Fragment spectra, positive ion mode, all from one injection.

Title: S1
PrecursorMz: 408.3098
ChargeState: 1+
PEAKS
x=373.2724 y=46 (C24H37O3+ (H2O + NH3 lost))
x=355.2621 y=100 (C24H35O2+ (2 H2O + NH3 lost))
x=337.2531 y=5 (C24H33O+ (H9NO3 lost))
x=313.2149 y=5 (C21H29O2+ (C3H13NO2 lost))
x=245.1525 y=4
x=227.1789 y=5
x=215.1792 y=3
x=213.1633 y=9 (C16H21+)
x=211.1477 y=4
x=199.1479 y=7 (C15H19+)
x=185.1316 y=5 (C14H17+)
x=183.1165 y=3
x=173.1321 y=3
x=171.1164 y=6 (C13H15+)
x=161.1319 y=4 (C12H17+)
x=159.1166 y=10 (C12H15+)
x=157.1007 y=6 (C12H13+)
x=147.1169 y=7 (C11H15+)
x=145.1011 y=11 (C11H13+)
x=143.0857 y=4 (C11H11+)
x=135.1166 y=4 (C10H15+)
x=133.1010 y=11 (C10H13+)
x=131.0856 y=8 (C10H11+)
x=121.1011 y=6 (C9H13+)
x=119.0854 y=13 (C9H11+)
x=109.1011 y=6 (C8H13+)
x=107.0854 y=13 (C8H11+)
x=105.0698 y=12 (C8H9+)
x=101.0595 y=4
x=95.0855 y=10 (C7H11+)
x=93.0698 y=9 (C7H9+)
x=85.0646 y=3
x=81.0697 y=15 (C6H9+)
x=79.0541 y=6 (C6H7+)
x=67.0542 y=6 (C5H7+)
x=55.0544 y=5 (C4H7+)
//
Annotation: Composition C24H42NO4+; not identified further. Confidence 1.00. RT 5.7 min.
Chance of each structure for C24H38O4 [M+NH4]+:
Apocholic acid, CC(CCC(=O)O)C1CCC2=C3CCC4CC(O)CCC4(C)C3CC(O)C21C 37%
7alpha-hydroxy-3-oxo-5beta-cholan-24-oate, CC(CCC(=O)O)C1CCC2C3C(O)CC4CC(=O)CCC4(C)C3CCC12C 7%
not listed 56%

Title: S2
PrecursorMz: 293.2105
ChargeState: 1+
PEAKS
x=293.2108 y=89 (precursor)
x=275.2001 y=100 (C18H27O2+ (H2O lost))
x=168.1017 y=50
x=163.1109 y=13 (C11H15O+)
x=159.1167 y=13 (C12H15+)
x=151.1112 y=15 (C10H15O+)
x=150.0909 y=10
x=149.0960 y=15 (C10H13O+)
x=147.1168 y=16 (C11H15+)
x=145.1007 y=12 (C11H13+)
x=137.0960 y=10 (C9H13O+)
x=135.1173 y=12 (C10H15+)
x=133.1009 y=21 (C10H13+)
x=131.0851 y=20 (C10H11+)
x=125.0964 y=10 (C8H13O+)
x=123.1166 y=10 (C9H15+)
x=123.0800 y=10 (C8H11O+)
x=121.1009 y=30 (C9H13+)
x=119.0853 y=27 (C9H11+)
x=117.0700 y=11 (C9H9+)
x=109.1012 y=18 (C8H13+)
x=109.0646 y=16 (C7H9O+)
x=108.0805 y=29
x=107.0855 y=27 (C8H11+)
x=105.0697 y=28 (C8H9+)
x=101.0596 y=19 (C5H9O2+)
x=97.0648 y=10 (C6H9O+)
x=95.0853 y=57 (C7H11+)
x=95.0489 y=22 (C6H7O+)
x=93.0697 y=29 (C7H9+)
x=83.0853 y=22 (C6H11+)
x=81.0697 y=67 (C6H9+)
x=79.0541 y=39 (C6H7+)
x=69.0698 y=25 (C5H9+)
x=67.0542 y=55 (C5H7+)
x=55.0544 y=36 (C4H7+)
//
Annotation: Composition C18H29O3+; not identified further. Confidence 1.00. RT 5.7 min.

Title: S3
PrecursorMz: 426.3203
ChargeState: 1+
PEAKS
x=426.3196 y=3 (precursor)
x=373.2726 y=57 (C24H37O3+ (2 H2O + NH3 lost))
x=355.2621 y=100 (C24H35O2+ (H9NO3 lost))
x=337.2512 y=5 (C24H33O+ (H11NO4 lost))
x=261.1839 y=4
x=245.1537 y=4
x=241.1938 y=3
x=227.1783 y=4 (C17H23+)
x=213.1635 y=8 (C16H21+)
x=201.1636 y=3 (C15H21+)
x=199.1476 y=7 (C15H19+)
x=187.1481 y=3 (C14H19+)
x=185.1321 y=4 (C14H17+)
x=173.1324 y=4 (C13H17+)
x=171.1162 y=4 (C13H15+)
x=161.1323 y=5 (C12H17+)
x=159.1166 y=8 (C12H15+)
x=157.1010 y=4 (C12H13+)
x=147.1168 y=5 (C11H15+)
x=145.1010 y=8 (C11H13+)
x=143.0852 y=3 (C11H11+)
x=135.1164 y=4
x=133.1013 y=8 (C10H13+)
x=131.0858 y=6 (C10H11+)
x=121.1010 y=6 (C9H13+)
x=119.0853 y=11 (C9H11+)
x=109.1011 y=7 (C8H13+)
x=107.0854 y=11 (C8H11+)
x=105.0696 y=9 (C8H9+)
x=95.0854 y=10 (C7H11+)
x=93.0697 y=9 (C7H9+)
x=81.0697 y=12 (C6H9+)
x=79.0541 y=5 (C6H7+)
x=69.0700 y=3
x=67.0542 y=5 (C5H7+)
x=55.0544 y=5 (C4H7+)
//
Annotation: [M+NH4]+ of cholic acid (C24H40O5); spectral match. CC(CCC(=O)O)C1CCC2C3C(O)CC4CC(O)CCC4(C)C3CC(O)C12C. RT 5.7 min.

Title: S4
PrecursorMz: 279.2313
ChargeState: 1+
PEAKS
x=279.2313 y=62 (precursor)
x=261.2202 y=14 (C18H29O+ (H2O lost))
x=243.2099 y=5 (C18H27+ (2 H2O lost))
x=173.1315 y=4
x=161.1323 y=7 (C12H17+)
x=159.1162 y=4
x=149.1322 y=7 (C11H17+)
x=149.0224 y=5
x=147.1166 y=6 (C11H15+)
x=145.1007 y=4 (C11H13+)
x=137.1325 y=7 (C10H17+)
x=135.1168 y=12 (C10H15+)
x=133.1009 y=5 (C10H13+)
x=131.0855 y=7 (C10H11+)
x=123.1166 y=15 (C9H15+)
x=121.1011 y=16 (C9H13+)
x=119.0853 y=6 (C9H11+)
x=111.0804 y=4 (C7H11O+)
x=109.1010 y=28 (C8H13+)
x=109.0649 y=4 (C7H9O+)
x=107.0856 y=10 (C8H11+)
x=105.0697 y=8 (C8H9+)
x=97.1011 y=5 (C7H13+)
x=97.0646 y=6 (C6H9O+)
x=95.0854 y=76 (C7H11+)
x=93.0697 y=21 (C7H9+)
x=91.0649 y=7
x=85.0646 y=5 (C5H9O+)
x=83.0853 y=10 (C6H11+)
x=81.0698 y=100 (C6H9+)
x=79.0540 y=20 (C6H7+)
x=71.0489 y=5 (C4H7O+)
x=69.0698 y=21 (C5H9+)
x=67.0542 y=91 (C5H7+)
x=57.0700 y=6 (C4H9+)
x=55.0544 y=17 (C4H7+)
//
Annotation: Composition C18H31O2+; not identified further. May be an in-source fragment. Confidence 1.00. RT 5.7 min.

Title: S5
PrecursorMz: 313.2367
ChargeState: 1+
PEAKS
x=295.2260 y=100 (C18H31O3+ (H2O lost))
x=277.2153 y=60 (C18H29O2+ (2 H2O lost))
x=189.1115 y=18
x=169.1220 y=19
x=163.1112 y=11 (C11H15O+)
x=161.1317 y=7 (C12H17+)
x=153.1267 y=8 (C10H17O+)
x=145.1006 y=9
x=141.1270 y=39 (C9H17O+)
x=135.1160 y=10 (C10H15+)
x=133.1011 y=14
x=127.1113 y=11
x=125.0958 y=12 (C8H13O+)
x=123.1168 y=8 (C9H15+)
x=121.1008 y=14 (C9H13+)
x=119.0854 y=14 (C9H11+)
x=111.0801 y=7 (C7H11O+)
x=109.1011 y=25 (C8H13+)
x=107.0851 y=23 (C8H11+)
x=105.0696 y=14 (C8H9+)
x=99.0803 y=33 (C6H11O+)
x=97.1010 y=17 (C7H13+)
x=95.0854 y=32 (C7H11+)
x=93.0698 y=31 (C7H9+)
x=83.0852 y=21 (C6H11+)
x=83.0489 y=13 (C5H7O+)
x=81.0698 y=37 (C6H9+)
x=79.0541 y=23 (C6H7+)
x=71.0854 y=45 (C5H11+)
x=71.0490 y=16 (C4H7O+)
x=69.0697 y=15 (C5H9+)
x=67.0542 y=44 (C5H7+)
x=57.0699 y=10 (C4H9+)
x=57.0337 y=10
x=55.0544 y=29 (C4H7+)
x=55.0180 y=7
//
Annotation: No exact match. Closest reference: 8-hydroxy-8-(3-octyloxiran-2-yl)octanoic acid, CCCCCCCCC1OC1C(O)CCCCCCC(=O)O ([M+H-H2O]+ 297.2424), shifted by +15.9949 (+O). (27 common, 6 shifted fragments) Ion formula C18H33O4+. Most simply an extra oxygen (hydroxylated or oxidized form), position undetermined. The scaffold is a hypothesis. RT 5.7 min.

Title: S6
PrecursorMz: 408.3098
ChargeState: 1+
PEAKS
x=373.2725 y=44 (C24H37O3+ (H2O + NH3 lost))
x=355.2621 y=100 (C24H35O2+ (2 H2O + NH3 lost))
x=337.2499 y=6
x=313.2152 y=4 (C21H29O2+ (C3H13NO2 lost))
x=261.1843 y=3
x=247.1685 y=3
x=241.1949 y=3
x=227.1794 y=6
x=213.1634 y=10 (C16H21+)
x=211.1476 y=4 (C16H19+)
x=201.1631 y=3
x=199.1480 y=6 (C15H19+)
x=185.1319 y=5 (C14H17+)
x=173.1324 y=4 (C13H17+)
x=171.1174 y=5 (C13H15+)
x=161.1324 y=5 (C12H17+)
x=159.1166 y=12 (C12H15+)
x=157.1011 y=5 (C12H13+)
x=147.1168 y=5 (C11H15+)
x=145.1008 y=10 (C11H13+)
x=143.0853 y=4
x=135.1167 y=3
x=133.1006 y=9 (C10H13+)
x=131.0858 y=7 (C10H11+)
x=121.1006 y=6 (C9H13+)
x=119.0854 y=13 (C9H11+)
x=109.1006 y=3
x=107.0854 y=11 (C8H11+)
x=105.0696 y=12 (C8H9+)
x=95.0854 y=11 (C7H11+)
x=93.0698 y=9 (C7H9+)
x=91.0652 y=4
x=81.0697 y=12 (C6H9+)
x=79.0542 y=4 (C6H7+)
x=67.0542 y=7 (C5H7+)
x=55.0543 y=4 (C4H7+)
//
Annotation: Composition C24H42NO4+; not identified further. Likely class: Steroids and steroid derivatives. Confidence 1.00. RT 5.7 min.
Chance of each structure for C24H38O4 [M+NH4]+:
Apocholic acid, CC(CCC(=O)O)C1CCC2=C3CCC4CC(O)CCC4(C)C3CC(O)C21C 37%
7alpha-hydroxy-3-oxo-5beta-cholan-24-oate, CC(CCC(=O)O)C1CCC2C3C(O)CC4CC(=O)CCC4(C)C3CCC12C 7%
not listed 56%

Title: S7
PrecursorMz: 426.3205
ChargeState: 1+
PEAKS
x=426.3172 y=11 (precursor)
x=373.2722 y=60 (C24H37O3+ (2 H2O + NH3 lost))
x=355.2620 y=100 (C24H35O2+ (H9NO3 lost))
x=337.2520 y=5 (C24H33O+ (H11NO4 lost))
x=227.1793 y=5 (C17H23+)
x=213.1638 y=9 (C16H21+)
x=199.1477 y=5 (C15H19+)
x=189.1265 y=4
x=175.1122 y=6 (C12H15O+)
x=173.1314 y=4 (C13H17+)
x=171.1167 y=7 (C13H15+)
x=161.1320 y=7 (C12H17+)
x=159.1166 y=11 (C12H15+)
x=157.1006 y=7 (C12H13+)
x=149.1324 y=6 (C11H17+)
x=149.0959 y=5 (C10H13O+)
x=147.1166 y=11 (C11H15+)
x=145.1007 y=10 (C11H13+)
x=135.0804 y=5 (C9H11O+)
x=133.1009 y=9 (C10H13+)
x=131.0852 y=6 (C10H11+)
x=129.0696 y=4 (C10H9+)
x=119.0852 y=10 (C9H11+)
x=118.0862 y=26
x=109.1011 y=8 (C8H13+)
x=107.0853 y=11 (C8H11+)
x=105.0696 y=12 (C8H9+)
x=95.0854 y=15 (C7H11+)
x=93.0697 y=12 (C7H9+)
x=91.0541 y=6 (C7H7+)
x=83.0855 y=5 (C6H11+)
x=81.0698 y=20 (C6H9+)
x=79.0541 y=10 (C6H7+)
x=69.0697 y=6 (C5H9+)
x=67.0541 y=9 (C5H7+)
x=55.0543 y=9 (C4H7+)
//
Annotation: Composition C24H44NO5+; not identified further. Confidence 1.00. RT 5.7 min.

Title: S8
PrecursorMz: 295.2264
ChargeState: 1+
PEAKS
x=295.2263 y=100 (precursor)
x=277.2152 y=69 (C18H29O2+ (H2O lost))
x=259.2043 y=9 (C18H27O+ (2 H2O lost))
x=161.1319 y=11 (C12H17+)
x=151.1114 y=15 (C10H15O+)
x=149.1322 y=8 (C11H17+)
x=147.1164 y=9 (C11H15+)
x=145.1010 y=9 (C11H13+)
x=137.0956 y=9 (C9H13O+)
x=135.1165 y=13 (C10H15+)
x=133.1010 y=10 (C10H13+)
x=125.0959 y=14 (C8H13O+)
x=121.1010 y=20 (C9H13+)
x=119.0853 y=12 (C9H11+)
x=109.1008 y=26 (C8H13+)
x=109.0647 y=11 (C7H9O+)
x=107.0853 y=25 (C8H11+)
x=105.0697 y=13 (C8H9+)
x=99.0801 y=26 (C6H11O+)
x=97.1011 y=24 (C7H13+)
x=97.0645 y=9 (C6H9O+)
x=95.0854 y=35 (C7H11+)
x=95.0488 y=14 (C6H7O+)
x=93.0697 y=40 (C7H9+)
x=91.0662 y=12
x=85.0645 y=17 (C5H9O+)
x=83.0854 y=22 (C6H11+)
x=81.0698 y=50 (C6H9+)
x=81.0333 y=8 (C5H5O+)
x=79.0542 y=35 (C6H7+)
x=71.0854 y=44 (C5H11+)
x=69.0698 y=23 (C5H9+)
x=67.0542 y=65 (C5H7+)
x=57.0700 y=16 (C4H9+)
x=55.0545 y=41 (C4H7+)
x=55.0180 y=13 (C3H3O+)
//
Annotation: Composition C18H31O3+; not identified further. Confidence 1.00. RT 5.7 min.

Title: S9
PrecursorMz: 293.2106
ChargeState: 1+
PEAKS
x=293.2109 y=98 (precursor)
x=275.2002 y=100 (C18H27O2+ (H2O lost))
x=257.1890 y=22 (C18H25O+ (2 H2O lost))
x=173.1320 y=13 (C13H17+)
x=168.1014 y=52
x=163.1112 y=20 (C11H15O+)
x=159.1165 y=15 (C12H15+)
x=151.1117 y=34 (C10H15O+)
x=149.0962 y=24 (C10H13O+)
x=147.1165 y=16 (C11H15+)
x=145.1010 y=15 (C11H13+)
x=135.1165 y=21 (C10H15+)
x=133.1008 y=29 (C10H13+)
x=131.0853 y=22 (C10H11+)
x=125.0962 y=14 (C8H13O+)
x=123.0804 y=15 (C8H11O+)
x=121.1012 y=20 (C9H13+)
x=119.0853 y=25 (C9H11+)
x=117.0699 y=16 (C9H9+)
x=109.1009 y=23 (C8H13+)
x=109.0643 y=19 (C7H9O+)
x=108.0805 y=47
x=107.0855 y=38 (C8H11+)
x=105.0697 y=50 (C8H9+)
x=101.0594 y=26 (C5H9O2+)
x=97.1010 y=17 (C7H13+)
x=95.0854 y=55 (C7H11+)
x=95.0488 y=32 (C6H7O+)
x=93.0697 y=52 (C7H9+)
x=83.0853 y=27 (C6H11+)
x=81.0698 y=75 (C6H9+)
x=79.0540 y=56 (C6H7+)
x=69.0698 y=32 (C5H9+)
x=67.0542 y=76 (C5H7+)
x=55.0544 y=43 (C4H7+)
x=55.0181 y=14 (C3H3O+)
//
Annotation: Composition C18H29O3+; not identified further. Confidence 1.00. RT 5.7 min.

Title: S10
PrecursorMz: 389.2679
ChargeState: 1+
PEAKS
x=389.2663 y=35 (precursor)
x=371.2569 y=95 (C24H35O3+ (H2O lost))
x=353.2467 y=99 (C24H33O2+ (2 H2O lost))
x=335.2387 y=34
x=199.1481 y=12 (C15H19+)
x=197.1315 y=15 (C15H17+)
x=185.1324 y=16 (C14H17+)
x=183.1164 y=12 (C14H15+)
x=171.1164 y=13 (C13H15+)
x=163.1119 y=12 (C11H15O+)
x=159.1164 y=25 (C12H15+)
x=157.1012 y=37 (C12H13+)
x=149.1321 y=15 (C11H17+)
x=147.1167 y=27 (C11H15+)
x=145.1009 y=29 (C11H13+)
x=143.0852 y=14 (C11H11+)
x=135.1165 y=19 (C10H15+)
x=135.0805 y=17 (C9H11O+)
x=133.1009 y=26 (C10H13+)
x=131.0853 y=16 (C10H11+)
x=129.0698 y=11 (C10H9+)
x=121.1011 y=23 (C9H13+)
x=119.0853 y=28 (C9H11+)
x=117.0693 y=15 (C9H9+)
x=109.1011 y=21 (C8H13+)
x=107.0854 y=41 (C8H11+)
x=106.0732 y=32
x=105.0698 y=100 (C8H9+)
x=95.0853 y=44 (C7H11+)
x=93.0696 y=34 (C7H9+)
x=91.0649 y=25
x=85.0647 y=14 (C5H9O+)
x=81.0697 y=57 (C6H9+)
x=79.0541 y=34 (C6H7+)
x=67.0541 y=33 (C5H7+)
x=55.0543 y=19 (C4H7+)
//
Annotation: Composition C24H37O4+; not identified further. May be an in-source fragment. Confidence 1.00. RT 5.7 min.

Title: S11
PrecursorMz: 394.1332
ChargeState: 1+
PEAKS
x=376.2883 y=43
x=376.1243 y=54 (C15H22NO10+ (H2O lost))
x=358.1135 y=61 (C15H20NO9+ (2 H2O lost))
x=348.2892 y=86
x=316.1023 y=37 (C13H18NO8+ (C2H6O3 lost))
x=298.0927 y=29 (C13H16NO7+ (C2H8O4 lost))
x=238.0708 y=48
x=196.0604 y=41 (C9H10NO4+)
x=182.0445 y=18 (C8H8NO4+)
x=179.0337 y=100 (C9H7O4+)
x=178.0491 y=52 (C9H8NO3+)
x=151.0385 y=47 (C8H7O3+)
x=150.0548 y=54 (C8H8NO2+)
x=140.0702 y=24 (C7H10NO2+)
x=136.0389 y=35 (C7H6NO2+)
x=134.0602 y=26 (C8H8NO+)
x=132.0447 y=18 (C8H6NO+)
x=123.0438 y=21 (C7H7O2+)
x=122.0597 y=29 (C7H8NO+)
x=119.0858 y=26 (C9H11+)
x=114.0659 y=30
x=114.0546 y=22 (C5H8NO2+)
x=108.0800 y=20 (C7H10N+)
x=107.0851 y=25 (C8H11+)
x=107.0487 y=21 (C7H7O+)
x=95.0852 y=34 (C7H11+)
x=95.0489 y=20 (C6H7O+)
x=93.0696 y=42 (C7H9+)
x=81.0698 y=50 (C6H9+)
x=81.0335 y=25 (C5H5O+)
x=79.0541 y=46 (C6H7+)
x=70.0651 y=19 (C4H8N+)
x=69.0697 y=19 (C5H9+)
x=67.0541 y=50 (C5H7+)
x=60.0444 y=18 (C2H6NO+)
x=55.0544 y=31 (C4H7+)
//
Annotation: Likely formula C15H23NO11 ([M+H]+, ion C15H24NO11+). Confidence 0.90. RT 5.8 min.
Chance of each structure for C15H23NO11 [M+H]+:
CC(=O)NC1C(O)CC(O)(C(=O)O)OC1C(OC(C)=O)C(O)COC(C)=O 29%
CC(=O)NC(C(O)CC(=O)C(=O)O)C(O)C(OC(C)=O)C(O)COC(C)=O 7%
CC(=O)NC1C(O)CC(O)(C(=O)O)OC1C(O)C(COC(C)=O)OC(C)=O 5%
CC(=O)OCC(O)C(O)C1OC(O)(C(=O)O)C(C(C)=O)C(OC(C)=O)C1N 5%
not listed 54%

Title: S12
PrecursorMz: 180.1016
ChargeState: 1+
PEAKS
x=180.1016 y=100 (precursor)
x=165.1904 y=1
x=162.0913 y=6 (C10H12NO+ (H2O lost))
x=138.0911 y=16 (C8H12NO+ (C2H2O lost))
x=136.1120 y=4 (C9H14N+ (CO2 lost))
x=134.0959 y=4 (C9H12N+ (CH2O2 lost))
x=131.9739 y=1
x=121.0884 y=32 (C8H11N+•)
x=120.0807 y=31 (C8H10N+ (C2H4O2 lost))
x=113.9630 y=1
x=110.0963 y=6 (C7H12N+ (C3H2O2 lost))
x=107.0726 y=2
x=106.0649 y=1
x=93.0697 y=2 (C7H9+ (C3H5NO2 lost))
x=83.0548 y=1
x=72.9369 y=1
x=56.9425 y=1
//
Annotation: Composition C10H14NO2+; not identified further. Confidence 0.99. RT 5.8 min.

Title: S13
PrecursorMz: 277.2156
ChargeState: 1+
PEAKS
x=277.2154 y=100 (precursor)
x=259.2046 y=9 (C18H27O+ (H2O lost))
x=259.1733 y=4
x=241.1953 y=5 (C18H25+ (2 H2O lost))
x=199.1210 y=4
x=163.1109 y=5 (C11H15O+)
x=161.1317 y=5 (C12H17+)
x=161.0956 y=4 (C11H13O+)
x=157.0491 y=5
x=149.1317 y=9 (C11H17+)
x=147.1164 y=7 (C11H15+)
x=135.1167 y=22 (C10H15+)
x=133.1011 y=8 (C10H13+)
x=131.0851 y=8 (C10H11+)
x=123.1166 y=5 (C9H15+)
x=121.1009 y=43 (C9H13+)
x=119.0853 y=12 (C9H11+)
x=109.1009 y=11 (C8H13+)
x=107.0852 y=26 (C8H11+)
x=105.0698 y=10 (C8H9+)
x=97.1007 y=5 (C7H13+)
x=95.0854 y=23 (C7H11+)
x=95.0485 y=6 (C6H7O+)
x=93.0697 y=50 (C7H9+)
x=83.0853 y=8 (C6H11+)
x=81.0697 y=31 (C6H9+)
x=79.0541 y=40 (C6H7+)
x=71.0852 y=4 (C5H11+)
x=69.0698 y=11 (C5H9+)
x=67.0541 y=28 (C5H7+)
x=59.0807 y=3
x=55.0544 y=11 (C4H7+)
x=55.0181 y=5 (C3H3O+)
//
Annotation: Composition C18H29O2+; not identified further. Confidence 1.00. RT 5.8 min.

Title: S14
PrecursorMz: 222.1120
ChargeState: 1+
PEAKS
x=222.1119 y=100 (precursor)
x=183.7919 y=3
x=178.1224 y=31 (C11H16NO+ (CO2 lost))
x=163.0386 y=19 (C9H7O3+ (C3H9N lost))
x=135.8681 y=3
x=135.0439 y=34 (C8H7O2+ (C4H9NO lost))
x=119.0490 y=46 (C8H7O+)
x=118.0411 y=17 (C8H6O+•)
x=111.9683 y=4
x=107.0489 y=12 (C7H7O+)
x=91.8650 y=3
x=91.0653 y=4
x=80.0027 y=3
x=59.0730 y=9
x=58.0653 y=55 (C3H8N+)
//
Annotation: Composition C12H16NO3+; not identified further. Confidence 1.00. RT 5.8 min.

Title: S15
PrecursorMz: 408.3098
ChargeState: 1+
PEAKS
x=390.2704 y=5
x=373.2728 y=46 (C24H37O3+ (H2O + NH3 lost))
x=371.2558 y=5
x=355.2622 y=100 (C24H35O2+ (2 H2O + NH3 lost))
x=354.2511 y=12
x=353.2464 y=11
x=337.2511 y=7 (C24H33O+ (H9NO3 lost))
x=336.2407 y=5
x=335.2352 y=5
x=241.1944 y=5
x=227.1783 y=5
x=213.1642 y=12 (C16H21+)
x=199.1475 y=6 (C15H19+)
x=185.1322 y=9 (C14H17+)
x=173.1320 y=5 (C13H17+)
x=171.1168 y=7 (C13H15+)
x=161.1323 y=6 (C12H17+)
x=159.1168 y=13 (C12H15+)
x=157.1007 y=7 (C12H13+)
x=147.1165 y=10 (C11H15+)
x=145.1010 y=17 (C11H13+)
x=143.0854 y=6 (C11H11+)
x=135.1166 y=7 (C10H15+)
x=133.1010 y=14 (C10H13+)
x=131.0857 y=10 (C10H11+)
x=121.1009 y=10 (C9H13+)
x=119.0853 y=18 (C9H11+)
x=109.1010 y=8 (C8H13+)
x=107.0853 y=18 (C8H11+)
x=105.0698 y=16 (C8H9+)
x=95.0853 y=21 (C7H11+)
x=93.0698 y=16 (C7H9+)
x=81.0698 y=20 (C6H9+)
x=79.0541 y=10 (C6H7+)
x=67.0542 y=8 (C5H7+)
x=55.0544 y=7 (C4H7+)
//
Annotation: Composition C24H42NO4+; not identified further. Likely class: Steroids and steroid derivatives. Confidence 1.00. RT 5.8 min.
Chance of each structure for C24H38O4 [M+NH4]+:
Apocholic acid, CC(CCC(=O)O)C1CCC2=C3CCC4CC(O)CCC4(C)C3CC(O)C21C 37%
7alpha-hydroxy-3-oxo-5beta-cholan-24-oate, CC(CCC(=O)O)C1CCC2C3C(O)CC4CC(=O)CCC4(C)C3CCC12C 7%
not listed 56%

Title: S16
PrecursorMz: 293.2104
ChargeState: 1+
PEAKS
x=293.2107 y=100 (precursor)
x=275.1999 y=39 (C18H27O2+ (H2O lost))
x=168.1021 y=25
x=163.1119 y=7 (C11H15O+)
x=151.1113 y=14 (C10H15O+)
x=149.0957 y=13 (C10H13O+)
x=147.1164 y=10 (C11H15+)
x=145.1008 y=12 (C11H13+)
x=135.1165 y=12 (C10H15+)
x=135.0804 y=6 (C9H11O+)
x=133.1009 y=12 (C10H13+)
x=131.0853 y=10 (C10H11+)
x=123.0802 y=8 (C8H11O+)
x=121.1010 y=16 (C9H13+)
x=119.0853 y=15 (C9H11+)
x=111.0802 y=6 (C7H11O+)
x=109.1009 y=16 (C8H13+)
x=109.0645 y=10 (C7H9O+)
x=108.0805 y=14
x=107.0852 y=21 (C8H11+)
x=105.0696 y=16 (C8H9+)
x=101.0595 y=12 (C5H9O2+)
x=97.0645 y=9 (C6H9O+)
x=95.0853 y=39 (C7H11+)
x=95.0490 y=16 (C6H7O+)
x=93.0698 y=31 (C7H9+)
x=91.0627 y=11
x=85.0646 y=6 (C5H9O+)
x=83.0853 y=12 (C6H11+)
x=81.0697 y=62 (C6H9+)
x=79.0541 y=33 (C6H7+)
x=71.0490 y=11 (C4H7O+)
x=69.0698 y=22 (C5H9+)
x=67.0542 y=48 (C5H7+)
x=55.0544 y=24 (C4H7+)
x=55.0179 y=6 (C3H3O+)
//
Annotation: Composition C18H29O3+; not identified further. Likely class: Fatty Acyls. Confidence 1.00. RT 5.8 min.

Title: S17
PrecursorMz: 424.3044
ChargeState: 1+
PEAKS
x=424.3072 y=16 (precursor)
x=406.2623 y=3
x=389.2669 y=6
x=371.2570 y=100 (C24H35O3+ (2 H2O + NH3 lost))
x=353.2462 y=35 (C24H33O2+ (H9NO3 lost))
x=335.2360 y=11 (C24H31O+ (H11NO4 lost))
x=317.2254 y=4
x=253.1952 y=4
x=229.1580 y=5
x=225.1629 y=5
x=211.1474 y=7 (C16H19+)
x=209.1322 y=3
x=199.1482 y=4 (C15H19+)
x=197.1318 y=4 (C15H17+)
x=185.1324 y=7 (C14H17+)
x=173.1321 y=4 (C13H17+)
x=171.1164 y=6 (C13H15+)
x=159.1167 y=10 (C12H15+)
x=157.1010 y=6 (C12H13+)
x=147.1167 y=4 (C11H15+)
x=145.1012 y=10 (C11H13+)
x=143.0854 y=5 (C11H11+)
x=133.1009 y=6 (C10H13+)
x=131.0854 y=4 (C10H11+)
x=123.0804 y=4 (C8H11O+)
x=121.1010 y=5 (C9H13+)
x=119.0854 y=8 (C9H11+)
x=109.1010 y=4
x=107.0855 y=9 (C8H11+)
x=105.0695 y=9 (C8H9+)
x=95.0854 y=8 (C7H11+)
x=93.0697 y=10 (C7H9+)
x=81.0698 y=11 (C6H9+)
x=79.0540 y=4 (C6H7+)
x=67.0543 y=6 (C5H7+)
x=55.0545 y=4 (C4H7+)
//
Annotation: 3-Dehydrocholic acid, C24H38O5, [M+NH4]+, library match (level 2). SMILES CC(CCC(=O)O)C1CCC2C3C(O)CC4CC(=O)CCC4(C)C3CC(O)C12C. RT 5.8 min.

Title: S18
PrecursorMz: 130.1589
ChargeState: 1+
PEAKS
x=130.1589 y=100 (precursor)
x=113.9636 y=3
x=96.0091 y=3
x=91.0617 y=1
x=88.1119 y=37 (C5H14N+ (C3H6 lost))
x=87.0039 y=11
x=85.0756 y=1
x=84.0807 y=3
x=74.0962 y=3 (C4H12N+ (C4H8 lost))
x=74.0235 y=1
x=57.0700 y=5 (C4H9+ (C4H11N lost))
//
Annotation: Composition C8H20N+; not identified further. Likely class: Organonitrogen compounds. Confidence 1.00. RT 5.8 min.

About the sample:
Species: Mus musculus
Mass spectrometer: Q Exactive
Sample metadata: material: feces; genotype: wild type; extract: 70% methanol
Project: BAAT knockout mouse metabolome
